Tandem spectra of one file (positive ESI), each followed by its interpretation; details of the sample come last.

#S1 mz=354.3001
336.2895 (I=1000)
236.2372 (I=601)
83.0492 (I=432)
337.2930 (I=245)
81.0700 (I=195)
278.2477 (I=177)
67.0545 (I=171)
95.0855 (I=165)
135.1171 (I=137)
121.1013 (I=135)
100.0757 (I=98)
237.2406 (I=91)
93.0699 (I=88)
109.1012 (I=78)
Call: Ion C21H40NO3+, likely [M+H]+ of C21H39NO3; structure open. Confidence 0.87. RT 4.3 min.
Peak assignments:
- m/z 336.2895 C21H38NO2+ (loss of H2O)
- m/z 278.2477 C18H32NO+ (loss of C3H8O2)
- m/z 236.2372 C16H30N+
- m/z 135.1171 C10H15+
- m/z 121.1013 C9H13+
- m/z 109.1012 C8H13+
- m/z 100.0757 C5H10NO+
- m/z 95.0855 C7H11+
- m/z 93.0699 C7H9+
- m/z 83.0492 C5H7O+
- m/z 81.0700 C6H9+
- m/z 67.0545 C5H7+

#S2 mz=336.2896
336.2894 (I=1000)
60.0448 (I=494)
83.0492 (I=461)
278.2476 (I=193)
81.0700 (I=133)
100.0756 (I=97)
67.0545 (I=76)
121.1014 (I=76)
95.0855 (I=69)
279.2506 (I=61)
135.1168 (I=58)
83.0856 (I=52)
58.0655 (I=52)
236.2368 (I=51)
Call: Ion formula C21H38NO2+; adduct and structure open. Confidence 0.99. RT 4.5 min.
Peak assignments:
- m/z 336.2894 C21H38NO2+ precursor
- m/z 278.2476 C18H32NO+ (loss of C3H6O)
- m/z 236.2368 C16H30N+
- m/z 135.1168 C10H15+
- m/z 121.1014 C9H13+
- m/z 100.0756 C5H10NO+
- m/z 95.0855 C7H11+
- m/z 83.0856 C6H11+
- m/z 83.0492 C5H7O+
- m/z 81.0700 C6H9+
- m/z 67.0545 C5H7+
- m/z 60.0448 C2H6NO+
- m/z 58.0655 C3H8N+

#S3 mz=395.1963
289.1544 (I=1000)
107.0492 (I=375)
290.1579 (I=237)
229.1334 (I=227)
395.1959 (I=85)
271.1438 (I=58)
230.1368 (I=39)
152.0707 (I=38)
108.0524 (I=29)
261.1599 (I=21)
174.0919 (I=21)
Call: Ion C23H27N2O4+, likely [M+H]+ of C23H26N2O4; structure open. Confidence 0.98. RT 4.1 min.
Peak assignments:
- m/z 395.1959 C23H27N2O4+ precursor
- m/z 289.1544 C16H21N2O3+
- m/z 271.1438 C16H19N2O2+
- m/z 229.1334 C14H17N2O+
- m/z 107.0492 C7H7O+

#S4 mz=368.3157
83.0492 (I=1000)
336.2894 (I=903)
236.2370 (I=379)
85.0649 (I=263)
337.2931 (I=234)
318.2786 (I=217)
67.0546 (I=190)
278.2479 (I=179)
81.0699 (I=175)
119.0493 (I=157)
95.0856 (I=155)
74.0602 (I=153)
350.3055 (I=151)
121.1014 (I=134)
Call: Ion C22H42NO3+, likely [M+H]+ of C22H41NO3; structure open. Confidence 0.93. RT 4.6 min.
Peak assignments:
- m/z 350.3055 C22H40NO2+ (loss of H2O)
- m/z 336.2894 C21H38NO2+ (loss of CH4O)
- m/z 318.2786 C21H36NO+ (loss of CH6O2)
- m/z 278.2479 C18H32NO+ (loss of C4H10O2)
- m/z 236.2370 C16H30N+
- m/z 121.1014 C9H13+
- m/z 119.0493 C8H7O+
- m/z 95.0856 C7H11+
- m/z 85.0649 C5H9O+
- m/z 83.0492 C5H7O+
- m/z 81.0699 C6H9+
- m/z 74.0602 C3H8NO+
- m/z 67.0546 C5H7+

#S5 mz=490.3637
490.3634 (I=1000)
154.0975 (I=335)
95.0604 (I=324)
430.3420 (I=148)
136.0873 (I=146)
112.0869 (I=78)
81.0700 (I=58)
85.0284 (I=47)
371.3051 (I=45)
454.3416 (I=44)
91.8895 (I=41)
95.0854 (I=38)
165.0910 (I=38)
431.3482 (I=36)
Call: Tentative composition C28H48N3O4+. Confidence 0.51. RT 4.4 min.
Peak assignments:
- m/z 490.3634 C28H48N3O4+ precursor
- m/z 454.3416 C28H44N3O2+ (loss of 2 H2O)
- m/z 430.3420 C26H44N3O2+ (loss of C2H4O2)
- m/z 371.3051 C24H39N2O+
- m/z 165.0910 C10H13O2+
- m/z 154.0975 C7H12N3O+
- m/z 136.0873 C7H10N3+
- m/z 112.0869 C5H10N3+
- m/z 95.0854 C7H11+
- m/z 95.0604 C5H7N2+
- m/z 85.0284 C4H5O2+
- m/z 81.0700 C6H9+

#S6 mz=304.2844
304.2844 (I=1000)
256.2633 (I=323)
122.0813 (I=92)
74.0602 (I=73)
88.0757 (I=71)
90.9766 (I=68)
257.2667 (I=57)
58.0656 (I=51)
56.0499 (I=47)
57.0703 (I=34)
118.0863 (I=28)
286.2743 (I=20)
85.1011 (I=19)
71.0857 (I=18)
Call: Ion formula C17H38NO3+; adduct and structure open. Class: Organonitrogen compounds. Confidence 0.98. RT 4.5 min.
Peak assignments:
- m/z 304.2844 C17H38NO3+ precursor
- m/z 286.2743 C17H36NO2+ (loss of H2O)
- m/z 256.2633 C16H34NO+ (loss of CH4O2)
- m/z 122.0813 C4H12NO3+
- m/z 118.0863 C5H12NO2+
- m/z 88.0757 C4H10NO+
- m/z 85.1011 C6H13+
- m/z 74.0602 C3H8NO+
- m/z 71.0857 C5H11+
- m/z 58.0656 C3H8N+
- m/z 57.0703 C4H9+
- m/z 56.0499 C3H6N+

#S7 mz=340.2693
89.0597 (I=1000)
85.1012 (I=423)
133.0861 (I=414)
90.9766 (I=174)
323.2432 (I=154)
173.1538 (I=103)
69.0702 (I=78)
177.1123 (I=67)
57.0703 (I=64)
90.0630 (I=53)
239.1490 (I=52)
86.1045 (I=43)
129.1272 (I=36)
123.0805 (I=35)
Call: Ion C16H38NO6+, likely [M+NH4]+ of C16H34O6; structure open. Class: Organooxygen compounds. Confidence 0.97. RT 4.0 min.
Possible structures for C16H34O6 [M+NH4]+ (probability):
- 2-[2-[2-[2-(2-hexoxyethoxy)ethoxy]ethoxy]ethoxy]ethanol, CCCCCCOCCOCCOCCOCCOCCO: 30%
- CC(C)CCCOCCOCCOCCOCCOCCO: 12%
- CCC(C)CCOCCOCCOCCOCCOCCO: 11%
- none of these: 47%
Peak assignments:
- m/z 323.2432 C16H35O6+ (loss of NH3)
- m/z 239.1490 C10H23O6+
- m/z 177.1123 C8H17O4+
- m/z 173.1538 C10H21O2+
- m/z 133.0861 C6H13O3+
- m/z 89.0597 C4H9O2+
- m/z 85.1012 C6H13+
- m/z 69.0702 C5H9+
- m/z 57.0703 C4H9+

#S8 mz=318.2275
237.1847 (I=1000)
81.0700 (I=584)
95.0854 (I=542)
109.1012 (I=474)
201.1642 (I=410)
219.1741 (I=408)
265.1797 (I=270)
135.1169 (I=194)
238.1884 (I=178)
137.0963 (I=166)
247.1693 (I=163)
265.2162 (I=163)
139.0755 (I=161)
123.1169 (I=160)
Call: Ion C16H32NO5+, likely [M+NH4]+ of C16H28O5; structure open. Confidence 0.97. RT 4.1 min.
Peak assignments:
- m/z 265.1797 C16H25O3+ (loss of 2 H2O + NH3)
- m/z 247.1693 C16H23O2+ (loss of H9NO3)
- m/z 237.1847 C15H25O2+ (loss of CH7NO3)
- m/z 219.1741 C15H23O+ (loss of CH9NO4)
- m/z 201.1642 C15H21+
- m/z 139.0755 C8H11O2+
- m/z 137.0963 C9H13O+
- m/z 135.1169 C10H15+
- m/z 123.1169 C9H15+
- m/z 109.1012 C8H13+
- m/z 95.0854 C7H11+
- m/z 81.0700 C6H9+

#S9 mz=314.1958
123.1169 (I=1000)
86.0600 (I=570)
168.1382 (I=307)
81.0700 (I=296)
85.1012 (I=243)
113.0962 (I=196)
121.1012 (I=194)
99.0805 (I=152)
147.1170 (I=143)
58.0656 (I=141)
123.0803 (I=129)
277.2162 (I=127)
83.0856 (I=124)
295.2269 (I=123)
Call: Ion formula C16H28NO5+; adduct and structure open. Confidence 0.95. RT 4.1 min.
Peak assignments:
- m/z 168.1382 C10H18NO+
- m/z 147.1170 C11H15+
- m/z 123.1169 C9H15+
- m/z 123.0803 C8H11O+
- m/z 121.1012 C9H13+
- m/z 113.0962 C7H13O+
- m/z 99.0805 C6H11O+
- m/z 86.0600 C4H8NO+
- m/z 85.1012 C6H13+
- m/z 83.0856 C6H11+
- m/z 81.0700 C6H9+
- m/z 58.0656 C3H8N+

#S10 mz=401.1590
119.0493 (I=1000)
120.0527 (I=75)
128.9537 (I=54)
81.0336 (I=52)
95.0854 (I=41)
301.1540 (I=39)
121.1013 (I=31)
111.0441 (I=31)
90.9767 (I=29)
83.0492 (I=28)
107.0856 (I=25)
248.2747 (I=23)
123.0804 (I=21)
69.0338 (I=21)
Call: Ion C22H25O7+, likely [M+H]+ of C22H24O7; structure open. Class: Benzene and substituted derivatives. Confidence 0.92. RT 4.1 min.
Peak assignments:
- m/z 119.0493 C8H7O+
- m/z 95.0854 C7H11+
- m/z 81.0336 C5H5O+

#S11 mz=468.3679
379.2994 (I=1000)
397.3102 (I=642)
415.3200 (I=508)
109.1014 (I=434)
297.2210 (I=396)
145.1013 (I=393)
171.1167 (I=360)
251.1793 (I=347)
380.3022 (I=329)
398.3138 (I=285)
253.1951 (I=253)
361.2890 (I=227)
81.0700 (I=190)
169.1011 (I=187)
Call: Ion C27H50NO5+, likely [M+NH4]+ of C27H46O5; structure open. Class: Steroids and steroid derivatives. Confidence 0.93. RT 4.1 min.
Peak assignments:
- m/z 415.3200 C27H43O3+ (loss of 2 H2O + NH3)
- m/z 397.3102 C27H41O2+ (loss of H9NO3)
- m/z 379.2994 C27H39O+ (loss of H11NO4)
- m/z 253.1951 C19H25+
- m/z 251.1793 C19H23+
- m/z 171.1167 C13H15+
- m/z 169.1011 C13H13+
- m/z 145.1013 C11H13+
- m/z 109.1014 C8H13+
- m/z 81.0700 C6H9+

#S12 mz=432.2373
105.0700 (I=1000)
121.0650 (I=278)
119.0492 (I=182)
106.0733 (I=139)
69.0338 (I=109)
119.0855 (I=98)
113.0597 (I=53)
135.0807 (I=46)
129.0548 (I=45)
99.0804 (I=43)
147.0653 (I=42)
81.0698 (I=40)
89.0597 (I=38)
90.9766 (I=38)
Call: Ion C24H34NO6+, likely [M+NH4]+ of C24H30O6; structure open. Confidence 0.92. RT 4.6 min.
Peak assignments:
- m/z 147.0653 C6H11O4+
- m/z 135.0807 C9H11O+
- m/z 129.0548 C6H9O3+
- m/z 121.0650 C8H9O+
- m/z 119.0855 C9H11+
- m/z 119.0492 C8H7O+
- m/z 113.0597 C6H9O2+
- m/z 105.0700 C8H9+
- m/z 99.0804 C6H11O+
- m/z 69.0338 C4H5O+

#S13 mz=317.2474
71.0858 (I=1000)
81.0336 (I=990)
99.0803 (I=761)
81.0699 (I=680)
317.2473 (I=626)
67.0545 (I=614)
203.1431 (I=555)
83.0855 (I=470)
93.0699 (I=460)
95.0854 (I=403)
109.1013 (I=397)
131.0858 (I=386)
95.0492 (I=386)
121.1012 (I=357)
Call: Ion formula C21H33O2+; adduct and structure open. Confidence 0.99. RT 4.5 min.
Possible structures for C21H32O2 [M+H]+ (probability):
- CCCCCC(=O)C=CC=CCCCCCCCc1ccco1 (in silico): 11%
- none of these: 89%
Peak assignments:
- m/z 317.2473 C21H33O2+ precursor
- m/z 203.1431 C14H19O+
- m/z 131.0858 C10H11+
- m/z 121.1012 C9H13+
- m/z 109.1013 C8H13+
- m/z 99.0803 C6H11O+
- m/z 95.0854 C7H11+
- m/z 95.0492 C6H7O+
- m/z 93.0699 C7H9+
- m/z 83.0855 C6H11+
- m/z 81.0699 C6H9+
- m/z 81.0336 C5H5O+
- m/z 71.0858 C5H11+
- m/z 67.0545 C5H7+

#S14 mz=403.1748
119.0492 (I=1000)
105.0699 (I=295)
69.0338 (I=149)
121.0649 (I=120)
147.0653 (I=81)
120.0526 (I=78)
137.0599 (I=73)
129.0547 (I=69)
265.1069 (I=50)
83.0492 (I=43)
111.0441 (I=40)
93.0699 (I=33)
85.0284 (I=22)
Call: Ion C22H27O7+, likely [M+H]+ of C22H26O7; structure open. Class: Benzene and substituted derivatives. Confidence 0.96. RT 4.4 min.
Possible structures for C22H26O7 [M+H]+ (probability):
- Cc1ccc(C2OC3COC(c4ccc(CO)cc4)OC3C(C(O)CO)O2)cc1 (in silico): 6%
- Cc1ccc(C2OCC3OC(c4ccc(CO)cc4)OC(C(O)CO)C3O2)cc1 (in silico): 4%
- Cc1ccc(C(=O)OCC(O)C(O)C(O)C2COC(c3ccc(C)cc3)O2)cc1 (in silico): 4%
- none of these: 86%
Peak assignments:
- m/z 265.1069 C14H17O5+
- m/z 147.0653 C6H11O4+
- m/z 137.0599 C8H9O2+
- m/z 129.0547 C6H9O3+
- m/z 121.0649 C8H9O+
- m/z 119.0492 C8H7O+
- m/z 111.0441 C6H7O2+
- m/z 105.0699 C8H9+
- m/z 83.0492 C5H7O+
- m/z 69.0338 C4H5O+

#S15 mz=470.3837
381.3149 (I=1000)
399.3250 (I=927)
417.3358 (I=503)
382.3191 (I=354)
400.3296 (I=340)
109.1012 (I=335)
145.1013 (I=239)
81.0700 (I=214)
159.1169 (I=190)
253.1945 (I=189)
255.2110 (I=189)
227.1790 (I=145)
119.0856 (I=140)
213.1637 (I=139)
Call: Ion C27H52NO5+, likely [M+NH4]+ of C27H48O5; structure open. Class: Steroids and steroid derivatives. Confidence 0.98. RT 4.3 min.
Possible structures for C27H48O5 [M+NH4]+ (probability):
- 5beta-Bufol, CC(CCCC(C)(O)CO)C1CCC2C3C(O)CC4CC(O)CCC4(C)C3CC(O)C12C: 14%
- 5b-Cholestane-3a,7a,12a,24,25-pentol, CC(CCC(O)C(C)(C)O)C1CCC2C3C(O)CC4CC(O)CCC4(C)C3CC(O)C12C: 8%
- 5b-Cholestane-3a,7a,12a,23R,25-pentol, CC(CC(O)CC(C)(C)O)C1CCC2C3C(O)CC4CC(O)CCC4(C)C3CC(O)C12C: 5%
- 5beta-cholestane-3alpha,7alpha,12alpha,24,26-pentol, CC(CO)C(O)CCC(C)C1CCC2C3C(O)CC4CC(O)CCC4(C)C3CC(O)C12C: 4%
- none of these: 69%
Peak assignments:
- m/z 417.3358 C27H45O3+ (loss of 2 H2O + NH3)
- m/z 399.3250 C27H43O2+ (loss of H9NO3)
- m/z 381.3149 C27H41O+ (loss of H11NO4)
- m/z 255.2110 C19H27+
- m/z 253.1945 C19H25+
- m/z 227.1790 C17H23+
- m/z 213.1637 C16H21+
- m/z 159.1169 C12H15+
- m/z 145.1013 C11H13+
- m/z 119.0856 C9H11+
- m/z 109.1012 C8H13+
- m/z 81.0700 C6H9+

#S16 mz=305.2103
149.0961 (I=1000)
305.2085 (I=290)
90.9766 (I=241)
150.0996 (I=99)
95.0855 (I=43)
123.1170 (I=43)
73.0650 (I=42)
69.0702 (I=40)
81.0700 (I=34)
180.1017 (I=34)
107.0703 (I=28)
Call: Ion C19H29O3+, likely [M+H]+ of C19H28O3; structure open. Confidence 0.95. RT 4.6 min.
Possible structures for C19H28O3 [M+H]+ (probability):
- Cc1cc(C)c2c(c1C)OC(C)(CCCC(C)C(=O)O)CC2 (in silico): 15%
- none of these: 85%
Peak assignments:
- m/z 305.2085 C19H29O3+ precursor
- m/z 149.0961 C10H13O+
- m/z 123.1170 C9H15+
- m/z 95.0855 C7H11+
- m/z 73.0650 C4H9O+
- m/z 69.0702 C5H9+

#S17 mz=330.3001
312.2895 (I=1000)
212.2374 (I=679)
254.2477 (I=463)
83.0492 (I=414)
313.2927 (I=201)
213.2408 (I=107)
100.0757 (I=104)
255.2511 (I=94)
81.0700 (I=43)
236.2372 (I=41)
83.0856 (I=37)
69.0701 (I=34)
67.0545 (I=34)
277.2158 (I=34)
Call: Ion C19H40NO3+, likely [M+H]+ of C19H39NO3; structure open. Confidence 0.96. RT 4.4 min.
Peak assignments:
- m/z 312.2895 C19H38NO2+ (loss of H2O)
- m/z 254.2477 C16H32NO+ (loss of C3H8O2)
- m/z 236.2372 C16H30N+ (loss of C3H10O3)
- m/z 212.2374 C14H30N+
- m/z 100.0757 C5H10NO+
- m/z 83.0492 C5H7O+
- m/z 81.0700 C6H9+

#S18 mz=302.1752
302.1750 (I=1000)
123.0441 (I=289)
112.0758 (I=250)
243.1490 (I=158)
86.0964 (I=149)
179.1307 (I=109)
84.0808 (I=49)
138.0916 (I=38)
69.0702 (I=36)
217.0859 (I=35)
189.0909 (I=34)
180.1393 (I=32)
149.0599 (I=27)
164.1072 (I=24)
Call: Ion C18H24NO3+, likely [M+H]+ of C18H23NO3; structure open. Confidence 0.93. RT 4.0 min.
Possible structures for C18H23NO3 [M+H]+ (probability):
- O=C(C=CC=CCCc1ccc(O)c(O)c1)N1CCCCC1 (in silico): 19%
- none of these: 81%
Peak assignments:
- m/z 302.1750 C18H24NO3+ precursor
- m/z 217.0859 C13H13O3+ (loss of C5H11N)
- m/z 189.0909 C12H13O2+
- m/z 180.1393 C11H18NO+
- m/z 179.1307 C11H17NO+•
- m/z 164.1072 C10H14NO+
- m/z 149.0599 C9H9O2+
- m/z 138.0916 C8H12NO+
- m/z 123.0441 C7H7O2+
- m/z 112.0758 C6H10NO+
- m/z 86.0964 C5H12N+
- m/z 84.0808 C5H10N+
- m/z 69.0702 C5H9+

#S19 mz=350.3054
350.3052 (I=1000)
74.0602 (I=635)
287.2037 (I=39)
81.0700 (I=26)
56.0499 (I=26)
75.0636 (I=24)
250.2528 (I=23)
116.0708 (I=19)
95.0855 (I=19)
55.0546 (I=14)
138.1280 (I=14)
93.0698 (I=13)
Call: Ion formula C22H40NO2+; adduct and structure open. Confidence 0.99. RT 4.6 min.
Peak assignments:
- m/z 350.3052 C22H40NO2+ precursor
- m/z 81.0700 C6H9+
- m/z 74.0602 C3H8NO+
- m/z 56.0499 C3H6N+

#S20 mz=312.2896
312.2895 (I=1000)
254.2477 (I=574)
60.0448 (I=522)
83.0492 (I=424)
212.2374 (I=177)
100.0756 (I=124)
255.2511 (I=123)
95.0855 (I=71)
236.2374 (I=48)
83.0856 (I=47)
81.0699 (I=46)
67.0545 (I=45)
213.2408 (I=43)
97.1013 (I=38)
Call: Tentative composition C19H38NO2+. Confidence 0.77. RT 4.6 min.
Peak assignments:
- m/z 312.2895 C19H38NO2+ precursor
- m/z 254.2477 C16H32NO+ (loss of C3H6O)
- m/z 236.2374 C16H30N+ (loss of C3H8O2)
- m/z 212.2374 C14H30N+
- m/z 100.0756 C5H10NO+
- m/z 97.1013 C7H13+
- m/z 95.0855 C7H11+
- m/z 83.0856 C6H11+
- m/z 83.0492 C5H7O+
- m/z 81.0699 C6H9+
- m/z 67.0545 C5H7+
- m/z 60.0448 C2H6NO+

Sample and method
Sample origin: Homo sapiens
Instrument: Q Exactive
Study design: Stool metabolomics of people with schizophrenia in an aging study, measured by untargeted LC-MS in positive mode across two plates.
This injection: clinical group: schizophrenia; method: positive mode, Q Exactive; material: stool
Data set: Schizophrenia and aging study
Tags: Metabolomics, Stool, LC/MS
MassIVE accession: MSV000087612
